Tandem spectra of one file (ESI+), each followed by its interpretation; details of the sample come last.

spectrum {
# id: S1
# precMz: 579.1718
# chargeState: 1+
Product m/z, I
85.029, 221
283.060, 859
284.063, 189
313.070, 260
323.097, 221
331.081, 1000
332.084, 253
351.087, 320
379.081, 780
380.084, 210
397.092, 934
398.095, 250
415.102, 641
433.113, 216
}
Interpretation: Composition C27H31O14+; not identified further. Another ion of the same compound would help confirm this. Estimated probability 0.94. Retention time: 3.0 min.
Fragment ions: 433.113: C21H21O10+; 415.102: C21H19O9+; 397.092: C21H17O8+; 351.087: C20H15O6+; 331.081: C17H15O7+; 323.097: C12H19O10+; 313.070: C17H13O6+; 283.060: C16H11O5+; 85.029: C4H5O2+

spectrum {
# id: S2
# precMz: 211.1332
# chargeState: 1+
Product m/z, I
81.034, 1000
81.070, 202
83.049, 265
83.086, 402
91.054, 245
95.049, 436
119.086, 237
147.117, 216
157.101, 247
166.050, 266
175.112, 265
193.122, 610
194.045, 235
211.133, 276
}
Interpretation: Composition C12H19O3+; not identified further. Estimated probability 1.00. Retention time: 3.0 min.
Fragment ions: 211.133: C12H19O3+ precursor; 193.122: C12H17O2+; 175.112: C12H15O+; 157.101: C12H13+; 147.117: C11H15+; 119.086: C9H11+; 95.049: C6H7O+; 91.054: C7H7+; 83.086: C6H11+; 83.049: C5H7O+; 81.070: C6H9+; 81.034: C5H5O+

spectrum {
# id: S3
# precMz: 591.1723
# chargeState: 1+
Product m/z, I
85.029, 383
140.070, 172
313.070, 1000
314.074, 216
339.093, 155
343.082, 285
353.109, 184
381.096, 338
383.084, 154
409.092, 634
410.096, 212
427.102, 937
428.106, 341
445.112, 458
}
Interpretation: Ion C28H31O14+, likely [M+H]+ of C28H30O14; structure open. Estimated probability 0.96. Retention time: 3.1 min.
Fragment ions: 445.112: C22H21O10+; 427.102: C22H19O9+; 409.092: C22H17O8+; 383.084: C13H19O13+; 381.096: C21H17O7+; 353.109: C13H21O11+; 343.082: C18H15O7+; 339.093: C12H19O11+; 313.070: C17H13O6+; 85.029: C4H5O2+
Structure candidates for C28H30O14 [M+H]+, most likely first: COc1cc(-c2cc(=O)c3c(O)c(C4OC(C)C(O)C(=O)C4OC4OC(C)C(O)C(O)C4O)c(O)cc3o2)ccc1O (in silico) (13%); none of these (87%)

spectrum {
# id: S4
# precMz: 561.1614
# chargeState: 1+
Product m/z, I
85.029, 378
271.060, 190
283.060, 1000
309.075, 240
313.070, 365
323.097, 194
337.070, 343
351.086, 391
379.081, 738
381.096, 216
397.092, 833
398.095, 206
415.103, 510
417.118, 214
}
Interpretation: [M+H]+ of C27H28O13: cassiaoccidentalin A, CC1OC(c2c(O)cc3oc(-c4ccc(O)cc4)cc(=O)c3c2O)C(OC2OC(C)C(O)C(O)C2O)C(=O)C1O, or an isomer much like it. Likely class: Flavonoids. Estimated probability 0.92. Retention time: 3.1 min.
Fragment ions: 417.118: C21H21O9+; 415.103: C21H19O9+; 397.092: C21H17O8+; 381.096: C21H17O7+; 379.081: C21H15O7+; 351.086: C20H15O6+; 337.070: C19H13O6+; 323.097: C12H19O10+; 313.070: C17H13O6+; 309.075: C18H13O5+; 283.060: C16H11O5+; 271.060: C15H11O5+; 85.029: C4H5O2+
Structure candidates for C27H28O13 [M+H]+, most likely first: cassiaoccidentalin A, CC1OC(c2c(O)cc3oc(-c4ccc(O)cc4)cc(=O)c3c2O)C(OC2OC(C)C(O)C(O)C2O)C(=O)C1O (17%); CC1OC(c2c(O)cc(O)c3c(=O)cc(-c4ccc(O)cc4)oc23)C(OC2OC(C)C(O)C(O)C2O)C(=O)C1O (4%); none of these (79%)

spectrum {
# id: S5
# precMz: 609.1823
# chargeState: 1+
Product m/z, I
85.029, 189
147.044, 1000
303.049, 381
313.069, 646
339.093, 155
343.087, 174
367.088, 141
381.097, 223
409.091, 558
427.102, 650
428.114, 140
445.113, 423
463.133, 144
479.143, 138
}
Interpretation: Ion C28H33O15+, likely [M+H]+ of C28H32O15; structure open. Estimated probability 0.96. Retention time: 3.1 min.
Fragment ions: 445.113: C22H21O10+; 428.114: C15H24O14+•; 427.102: C22H19O9+; 381.097: C21H17O7+; 367.088: C13H19O12+; 343.087: C11H19O12+; 339.093: C12H19O11+; 313.069: C17H13O6+; 303.049: C15H11O7+; 147.044: C9H7O2+; 85.029: C4H5O2+

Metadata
Organism or sample type: Zea mays with Bacillus subtilis
Acquired on: Q-Exactive
Preparation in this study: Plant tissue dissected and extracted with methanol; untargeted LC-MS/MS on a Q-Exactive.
Treatment: Bacillus subtilis inoculation
Extract: methanol
Material: corn plant tissue
Data set: Corn-Bacillus Interaction V
